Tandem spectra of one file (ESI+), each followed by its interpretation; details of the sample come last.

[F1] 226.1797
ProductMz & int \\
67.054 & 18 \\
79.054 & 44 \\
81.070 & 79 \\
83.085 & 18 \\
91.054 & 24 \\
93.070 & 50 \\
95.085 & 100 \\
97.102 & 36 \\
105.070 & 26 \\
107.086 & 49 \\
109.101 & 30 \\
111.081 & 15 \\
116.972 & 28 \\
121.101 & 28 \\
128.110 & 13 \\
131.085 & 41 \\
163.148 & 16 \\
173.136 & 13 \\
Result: Composition C13H24NO2+; not identified further. Eluted at 11.0 min.

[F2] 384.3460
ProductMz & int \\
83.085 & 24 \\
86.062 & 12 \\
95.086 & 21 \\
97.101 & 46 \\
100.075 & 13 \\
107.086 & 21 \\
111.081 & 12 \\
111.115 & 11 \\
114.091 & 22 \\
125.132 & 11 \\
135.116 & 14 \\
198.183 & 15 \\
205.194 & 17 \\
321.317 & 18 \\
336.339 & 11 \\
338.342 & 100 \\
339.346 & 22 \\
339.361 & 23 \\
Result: Ion C23H46NO3+, likely [M+H]+ of C23H45NO3; structure open. Eluted at 10.9 min.
Candidates for C23H45NO3 [M+H]+, with the chance of each: 23-amino-23-oxotricosanoic acid, NC(=O)CCCCCCCCCCCCCCCCCCCCCC(=O)O: 9% | 2-amino-8-oxotricosanoic acid, CCCCCCCCCCCCCCCC(=O)CCCCCC(N)C(=O)O: 5% | none of these: 86%

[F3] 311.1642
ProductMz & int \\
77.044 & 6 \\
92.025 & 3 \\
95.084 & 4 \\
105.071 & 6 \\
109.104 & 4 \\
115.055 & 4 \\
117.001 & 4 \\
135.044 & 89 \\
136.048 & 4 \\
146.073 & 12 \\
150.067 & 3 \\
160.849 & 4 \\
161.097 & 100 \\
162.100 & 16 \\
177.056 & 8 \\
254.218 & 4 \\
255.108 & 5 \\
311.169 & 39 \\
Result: [M+H]+ of C20H22O3: Avobenzone, COc1ccc(C(=O)CC(=O)c2ccc(C(C)(C)C)cc2)cc1. Likely class: Linear 1,3-diarylpropanoids. Eluted at 10.7 min.
Candidates for C20H22O3 [M+H]+, with the chance of each: Avobenzone, COc1ccc(C(=O)CC(=O)c2ccc(C(C)(C)C)cc2)cc1: 94% | none of these: 6%

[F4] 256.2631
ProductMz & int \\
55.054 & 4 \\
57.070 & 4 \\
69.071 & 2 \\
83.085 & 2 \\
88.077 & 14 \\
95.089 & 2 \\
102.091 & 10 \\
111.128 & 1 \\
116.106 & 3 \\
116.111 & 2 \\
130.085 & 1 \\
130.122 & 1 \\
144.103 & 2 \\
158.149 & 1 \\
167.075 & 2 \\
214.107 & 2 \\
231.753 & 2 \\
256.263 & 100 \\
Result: Ion C16H34NO+, likely [M+H]+ of C16H33NO; structure open. Eluted at 10.4 min.
Candidates for C16H33NO [M+H]+, with the chance of each: Palmitamide, CCCCCCCCCCCCCCCC(N)=O: 26% | none of these: 74%

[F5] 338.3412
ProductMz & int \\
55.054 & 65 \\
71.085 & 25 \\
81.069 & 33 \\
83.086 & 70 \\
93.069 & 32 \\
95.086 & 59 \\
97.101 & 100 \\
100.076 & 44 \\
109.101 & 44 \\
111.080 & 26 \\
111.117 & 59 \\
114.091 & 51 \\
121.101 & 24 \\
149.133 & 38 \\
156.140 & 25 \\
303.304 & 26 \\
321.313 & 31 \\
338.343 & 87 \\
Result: FA 22:1 amide, C22H43NO, [M+H]+ (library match). Eluted at 10.5 min.

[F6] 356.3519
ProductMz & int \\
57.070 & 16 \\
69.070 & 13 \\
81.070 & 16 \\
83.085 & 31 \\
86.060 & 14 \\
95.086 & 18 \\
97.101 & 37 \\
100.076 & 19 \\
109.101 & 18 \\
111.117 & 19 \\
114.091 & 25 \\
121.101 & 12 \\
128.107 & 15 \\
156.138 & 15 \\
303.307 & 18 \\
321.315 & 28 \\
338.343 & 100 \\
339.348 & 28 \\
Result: Ion C22H46NO2+, likely [M+H]+ of C22H45NO2; structure open. Likely class: Fatty Acyls. Eluted at 10.4 min.

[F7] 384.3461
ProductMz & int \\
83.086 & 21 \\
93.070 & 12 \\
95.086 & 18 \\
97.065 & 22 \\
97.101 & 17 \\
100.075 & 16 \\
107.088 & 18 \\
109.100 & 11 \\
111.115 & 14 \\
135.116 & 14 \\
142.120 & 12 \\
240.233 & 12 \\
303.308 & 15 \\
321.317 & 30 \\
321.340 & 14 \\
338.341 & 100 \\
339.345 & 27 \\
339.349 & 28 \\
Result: Composition C23H46NO3+; not identified further. Eluted at 12.0 min.

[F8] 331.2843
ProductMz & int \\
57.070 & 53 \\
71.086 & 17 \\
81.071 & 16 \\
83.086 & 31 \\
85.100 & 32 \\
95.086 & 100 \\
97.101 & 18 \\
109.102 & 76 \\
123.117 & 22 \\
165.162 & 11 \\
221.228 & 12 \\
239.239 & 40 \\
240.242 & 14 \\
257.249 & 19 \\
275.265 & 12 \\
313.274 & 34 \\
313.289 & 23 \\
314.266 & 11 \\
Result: Tentative: MG 16:0 (C19H38O4, [M+H]+). The isomer Ceratodictyol fits about as well. Eluted at 9.7 min.

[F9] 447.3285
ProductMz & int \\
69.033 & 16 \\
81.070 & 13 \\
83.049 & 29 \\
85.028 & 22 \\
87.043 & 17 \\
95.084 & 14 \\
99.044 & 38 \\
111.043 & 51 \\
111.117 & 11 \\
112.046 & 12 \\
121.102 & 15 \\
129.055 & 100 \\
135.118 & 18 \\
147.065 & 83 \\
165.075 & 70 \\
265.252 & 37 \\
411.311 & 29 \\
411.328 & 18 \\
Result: Ion C24H47O7+, likely [M+H]+ of C24H46O7; structure open. Likely class: Fatty Acyls. Eluted at 10.0 min.

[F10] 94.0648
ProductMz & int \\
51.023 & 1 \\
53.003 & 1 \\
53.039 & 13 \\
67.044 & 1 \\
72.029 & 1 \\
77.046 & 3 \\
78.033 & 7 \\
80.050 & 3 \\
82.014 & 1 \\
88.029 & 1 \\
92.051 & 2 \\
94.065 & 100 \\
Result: Composition C6H8N+; not identified further. Eluted at 10.7 min.

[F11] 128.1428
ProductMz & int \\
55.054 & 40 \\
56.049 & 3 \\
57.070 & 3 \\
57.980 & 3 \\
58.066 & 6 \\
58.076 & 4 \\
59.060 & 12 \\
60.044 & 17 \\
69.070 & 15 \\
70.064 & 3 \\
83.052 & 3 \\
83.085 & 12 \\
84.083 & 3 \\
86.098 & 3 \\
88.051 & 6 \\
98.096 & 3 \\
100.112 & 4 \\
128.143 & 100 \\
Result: Ion C8H18N+, likely [M+H]+ of C8H17N; structure open. Eluted at 13.3 min.

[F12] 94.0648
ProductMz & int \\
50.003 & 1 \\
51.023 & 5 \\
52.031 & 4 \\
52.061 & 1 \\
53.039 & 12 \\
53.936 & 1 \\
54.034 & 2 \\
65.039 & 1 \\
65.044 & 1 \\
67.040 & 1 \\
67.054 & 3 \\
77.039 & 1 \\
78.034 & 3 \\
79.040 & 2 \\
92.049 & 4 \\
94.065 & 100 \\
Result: Composition C6H8N+; not identified further. Eluted at 13.1 min.

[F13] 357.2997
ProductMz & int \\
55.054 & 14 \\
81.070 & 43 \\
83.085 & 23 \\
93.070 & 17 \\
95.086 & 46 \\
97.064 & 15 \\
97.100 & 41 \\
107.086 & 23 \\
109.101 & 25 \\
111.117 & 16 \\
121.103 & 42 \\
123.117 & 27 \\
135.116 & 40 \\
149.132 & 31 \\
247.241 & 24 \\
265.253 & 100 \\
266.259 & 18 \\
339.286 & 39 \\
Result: Composition C21H41O4+; not identified further. Likely class: Glycerolipids. Eluted at 9.8 min.

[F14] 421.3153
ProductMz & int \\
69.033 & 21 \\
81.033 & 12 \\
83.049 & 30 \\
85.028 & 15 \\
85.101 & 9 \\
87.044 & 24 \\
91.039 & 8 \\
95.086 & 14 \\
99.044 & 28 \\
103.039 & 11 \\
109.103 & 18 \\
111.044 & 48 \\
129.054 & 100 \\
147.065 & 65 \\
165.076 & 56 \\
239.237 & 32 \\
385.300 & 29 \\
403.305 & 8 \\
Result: Ion C22H45O7+, likely [M+H]+ of C22H44O7; structure open. Likely class: Fatty Acyls. Eluted at 9.8 min.
Candidates for C22H44O7 [M+H]+, with the chance of each: 2,3,4,5,6-pentahydroxyhexyl hexadecanoate, CCCCCCCCCCCCCCCC(=O)OCC(O)C(O)C(O)C(O)CO: 20% | CCCCCCCCCCCCCCCC(=O)OC(C(O)CO)C(O)C(O)CO: 10% | CCCCCCCCCCCCCCCC(=O)OC(CO)C(O)C(O)C(O)CO: 5% | none of these: 65%

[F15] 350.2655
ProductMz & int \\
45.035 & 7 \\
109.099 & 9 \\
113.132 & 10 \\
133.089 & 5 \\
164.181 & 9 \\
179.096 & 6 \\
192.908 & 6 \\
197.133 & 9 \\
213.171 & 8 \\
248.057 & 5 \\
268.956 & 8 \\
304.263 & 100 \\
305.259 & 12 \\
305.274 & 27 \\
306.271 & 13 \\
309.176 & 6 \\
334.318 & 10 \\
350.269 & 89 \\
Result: Composition C19H37NNaO3+; not identified further. This ion alone may not settle the call. Eluted at 10.2 min.

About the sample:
Organism: Dictyotales
Acquired on: UHPLC-ESI-MS qTof
Study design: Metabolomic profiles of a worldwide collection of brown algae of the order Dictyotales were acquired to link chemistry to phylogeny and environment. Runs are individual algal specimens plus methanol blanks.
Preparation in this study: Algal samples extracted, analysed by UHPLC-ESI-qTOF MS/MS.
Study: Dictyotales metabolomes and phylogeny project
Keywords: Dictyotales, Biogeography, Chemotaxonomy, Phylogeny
